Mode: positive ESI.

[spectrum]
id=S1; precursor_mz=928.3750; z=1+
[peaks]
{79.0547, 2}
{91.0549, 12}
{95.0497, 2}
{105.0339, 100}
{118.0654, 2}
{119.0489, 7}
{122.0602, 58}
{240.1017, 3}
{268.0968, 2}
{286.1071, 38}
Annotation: Ion formula C50H58NO16+; adduct and structure open. Likely class: Prenol lipids. Estimated probability 0.99. CE 27.5.
Fragment ions: 286.1071 C16H16NO4+; 122.0602 C7H8NO+; 119.0489 C8H7O+; 105.0339 C7H5O+; 91.0549 C7H7+

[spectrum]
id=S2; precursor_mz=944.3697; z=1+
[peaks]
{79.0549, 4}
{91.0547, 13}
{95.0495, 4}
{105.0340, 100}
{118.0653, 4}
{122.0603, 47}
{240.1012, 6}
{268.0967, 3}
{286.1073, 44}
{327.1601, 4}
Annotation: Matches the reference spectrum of 10-Deacetyl-7-xylosyl Paclitaxel. Formula C50H57NO17, ion [M+H]+, structure CC(=O)OC12COC1CC(OC1OCC(O)C(O)C1O)C1(C)C(=O)C(O)C3=C(C)C(OC(=O)C(O)C(NC(=O)c4ccccc4)c4ccccc4)CC(O)(C(OC(=O)c4ccccc4)C21)C3(C)C. Stereochemistry is not determined. CE 27.5.
Fragment ions: 327.1601 C20H23O4+; 286.1073 C16H16NO4+; 268.0967 C16H14NO3+; 240.1012 C15H14NO2+; 122.0603 C7H8NO+; 118.0653 C8H8N+; 105.0340 C7H5O+; 95.0495 C6H7O+; 91.0547 C7H7+; 79.0549 C6H7+

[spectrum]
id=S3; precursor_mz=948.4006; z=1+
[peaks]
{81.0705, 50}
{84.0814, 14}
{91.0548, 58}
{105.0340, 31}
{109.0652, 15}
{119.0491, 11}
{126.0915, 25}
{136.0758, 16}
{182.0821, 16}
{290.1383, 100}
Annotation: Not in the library, but it fragments like 10-Deacetyl-7-xylosyl Paclitaxel (CC(=O)OC12COC1CC(OC1OCC(O)C(O)C1O)C1(C)C(=O)C(O)C3=C(C)C(OC(=O)C(O)C(NC(=O)c4ccccc4)c4ccccc4)CC(O)(C(OC(=O)c4ccccc4)C21)C3(C)C) offset by +4.0313 = +H4. (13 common, 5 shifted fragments) Formula C50H61NO17, [M+H]+. The link is tentative. CE 27.5.
Fragment ions: 290.1383 C16H20NO4+; 136.0758 C8H10NO+; 126.0915 C7H12NO+; 119.0491 C8H7O+; 109.0652 C7H9O+; 105.0340 C7H5O+; 91.0548 C7H7+; 81.0705 C6H9+

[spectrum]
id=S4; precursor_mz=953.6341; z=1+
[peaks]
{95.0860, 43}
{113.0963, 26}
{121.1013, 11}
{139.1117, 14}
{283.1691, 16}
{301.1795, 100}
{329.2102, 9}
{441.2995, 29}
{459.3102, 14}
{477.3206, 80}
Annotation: Ion formula C56H89O12+; adduct and structure open. Likely class: Steroids and steroid derivatives. Estimated probability 0.95. CE 27.5.
Fragment ions: 477.3206 C28H45O6+; 459.3102 C28H43O5+; 441.2995 C28H41O4+; 301.1795 C19H25O3+; 283.1691 C19H23O2+; 139.1117 C9H15O+; 121.1013 C9H13+; 113.0963 C7H13O+; 95.0860 C7H11+

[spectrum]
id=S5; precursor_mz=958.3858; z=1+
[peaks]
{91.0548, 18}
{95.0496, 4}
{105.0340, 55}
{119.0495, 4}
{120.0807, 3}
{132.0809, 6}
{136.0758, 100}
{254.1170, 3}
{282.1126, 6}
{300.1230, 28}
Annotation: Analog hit: 10-Deacetyl-7-xylosyl Paclitaxel | CC(=O)OC12COC1CC(OC1OCC(O)C(O)C1O)C1(C)C(=O)C(O)C3=C(C)C(OC(=O)C(O)C(NC(=O)c4ccccc4)c4ccccc4)CC(O)(C(OC(=O)c4ccccc4)C21)C3(C)C | [M+H]+ | delta +14.0157 | +CH2. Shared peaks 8, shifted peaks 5. That gives C51H59NO17 ([M+H]+). Most simply one more CH2 (methylated form or homolog), position undetermined. Treat the relationship as a lead only. CE 27.5.
Fragment ions: 300.1230 C17H18NO4+; 282.1126 C17H16NO3+; 254.1170 C16H16NO2+; 136.0758 C8H10NO+; 132.0809 C9H10N+; 119.0495 C8H7O+; 105.0340 C7H5O+; 95.0496 C6H7O+; 91.0548 C7H7+

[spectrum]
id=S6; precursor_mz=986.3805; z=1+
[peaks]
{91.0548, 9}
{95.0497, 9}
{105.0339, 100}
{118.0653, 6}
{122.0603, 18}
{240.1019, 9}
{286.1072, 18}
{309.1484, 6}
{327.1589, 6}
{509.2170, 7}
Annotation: Ion formula C52H60NO18+; adduct and structure open. Likely class: Prenol lipids. Estimated probability 0.99. CE 27.5.
Fragment ions: 509.2170 C29H33O8+; 327.1589 C20H23O4+; 309.1484 C20H21O3+; 286.1072 C16H16NO4+; 240.1019 C15H14NO2+; 122.0603 C7H8NO+; 118.0653 C8H8N+; 105.0339 C7H5O+; 95.0497 C6H7O+; 91.0548 C7H7+

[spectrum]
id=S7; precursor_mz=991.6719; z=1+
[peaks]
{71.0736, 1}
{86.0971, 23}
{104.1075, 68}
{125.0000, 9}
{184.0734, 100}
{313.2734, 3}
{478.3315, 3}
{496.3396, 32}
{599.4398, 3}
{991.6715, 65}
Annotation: Ion formula C48H101N2O14P2+; adduct and structure open. Estimated probability 0.98. CE 27.5.
Fragment ions: 991.6715 C48H101N2O14P2+ (precursor); 496.3396 C24H51NO7P+; 184.0734 C5H15NO4P+; 125.0000 C2H6O4P+; 104.1075 C5H14NO+; 86.0971 C5H12N+

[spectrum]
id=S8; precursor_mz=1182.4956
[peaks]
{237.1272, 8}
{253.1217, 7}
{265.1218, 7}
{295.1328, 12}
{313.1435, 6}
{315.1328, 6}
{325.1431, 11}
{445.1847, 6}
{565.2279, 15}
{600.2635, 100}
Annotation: Unknown. CE 27.5.

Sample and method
Source given for the study: Taxus wallichiana var. chinensis
Instrument: Q Exactive
Data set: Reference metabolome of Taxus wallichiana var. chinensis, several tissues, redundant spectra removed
